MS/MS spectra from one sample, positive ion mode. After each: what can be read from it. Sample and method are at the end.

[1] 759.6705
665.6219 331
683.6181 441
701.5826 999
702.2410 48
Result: No confident match or formula. Eluted at 32.8 min.

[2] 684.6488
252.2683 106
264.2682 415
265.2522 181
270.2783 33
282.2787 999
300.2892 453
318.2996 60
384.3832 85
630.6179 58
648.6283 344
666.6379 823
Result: Ion C42H86NO5+, likely [M+H]+ of C42H85NO5; structure open. Eluted at 32.9 min.

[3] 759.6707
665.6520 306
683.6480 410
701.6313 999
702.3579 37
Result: Unassigned. Eluted at 30.5 min.

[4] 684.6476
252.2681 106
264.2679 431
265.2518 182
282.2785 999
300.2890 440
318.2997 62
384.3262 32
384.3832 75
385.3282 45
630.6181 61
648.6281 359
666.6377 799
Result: Ion C42H86NO5+, likely [M+H]+ of C42H85NO5; structure open. Eluted at 32.0 min.

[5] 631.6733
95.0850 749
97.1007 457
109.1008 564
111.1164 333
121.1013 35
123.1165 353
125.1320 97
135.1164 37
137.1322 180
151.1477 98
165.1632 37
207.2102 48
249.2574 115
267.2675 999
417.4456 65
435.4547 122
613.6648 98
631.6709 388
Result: The ion is C44H87O+. Eluted at 29.9 min.
Structure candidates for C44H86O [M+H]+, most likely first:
  8% CCCCCCCCC=CCCCCCCCC(=O)CCCCCCCCCCCCCCCCCCCCCCCCCC (in silico)
  3% CCCCCCCCCCCCCCCCCCCCCCCCCCC=CC(=O)CCCCCCCCCCCCCCC (in silico)
  89% other

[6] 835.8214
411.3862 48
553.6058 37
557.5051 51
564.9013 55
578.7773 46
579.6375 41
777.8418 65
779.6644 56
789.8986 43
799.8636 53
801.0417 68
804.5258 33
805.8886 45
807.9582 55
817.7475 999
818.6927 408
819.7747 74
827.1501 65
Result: Not annotated. Eluted at 29.7 min.

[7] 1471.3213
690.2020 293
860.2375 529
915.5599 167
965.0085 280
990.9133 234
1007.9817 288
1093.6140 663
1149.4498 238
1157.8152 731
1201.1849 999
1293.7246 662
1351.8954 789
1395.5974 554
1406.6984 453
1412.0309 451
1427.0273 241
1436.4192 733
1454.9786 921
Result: No annotation. Eluted at 31.7 min.

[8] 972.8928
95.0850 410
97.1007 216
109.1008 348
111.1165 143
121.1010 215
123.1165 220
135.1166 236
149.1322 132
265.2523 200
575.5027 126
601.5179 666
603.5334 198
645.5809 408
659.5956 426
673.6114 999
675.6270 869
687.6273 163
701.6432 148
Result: [M+NH4]+ of TG 59:3, C62H114O6 (rule-based lipid annotation). Eluted at 30.1 min.

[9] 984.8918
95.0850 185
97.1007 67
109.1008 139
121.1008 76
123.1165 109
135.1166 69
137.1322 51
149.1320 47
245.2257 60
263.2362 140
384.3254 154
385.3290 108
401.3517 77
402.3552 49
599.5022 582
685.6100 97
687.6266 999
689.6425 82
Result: [M+NH4]+ of TG 60:4, C63H114O6 (rule-based lipid annotation). Eluted at 30.0 min.

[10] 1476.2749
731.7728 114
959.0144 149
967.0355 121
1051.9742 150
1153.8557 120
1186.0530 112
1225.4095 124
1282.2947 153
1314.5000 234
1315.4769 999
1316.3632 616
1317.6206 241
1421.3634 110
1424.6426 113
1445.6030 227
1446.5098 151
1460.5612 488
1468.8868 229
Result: Not annotated. Eluted at 31.8 min.

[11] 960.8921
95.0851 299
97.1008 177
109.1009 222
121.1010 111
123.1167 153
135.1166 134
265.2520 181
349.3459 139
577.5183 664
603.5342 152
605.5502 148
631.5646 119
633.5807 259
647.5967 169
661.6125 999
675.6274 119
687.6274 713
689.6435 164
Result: triacylglycerol; TG 58:2; C61H114O6; [M+NH4]+. Eluted at 30.3 min.

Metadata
Source given for the study: soil microbial community
MS platform: LTQ Orbitrap Velos Pro
Method: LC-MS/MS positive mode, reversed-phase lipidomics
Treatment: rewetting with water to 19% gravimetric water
Time: 10 min after wet-up
Material: arid grassland soil
Title: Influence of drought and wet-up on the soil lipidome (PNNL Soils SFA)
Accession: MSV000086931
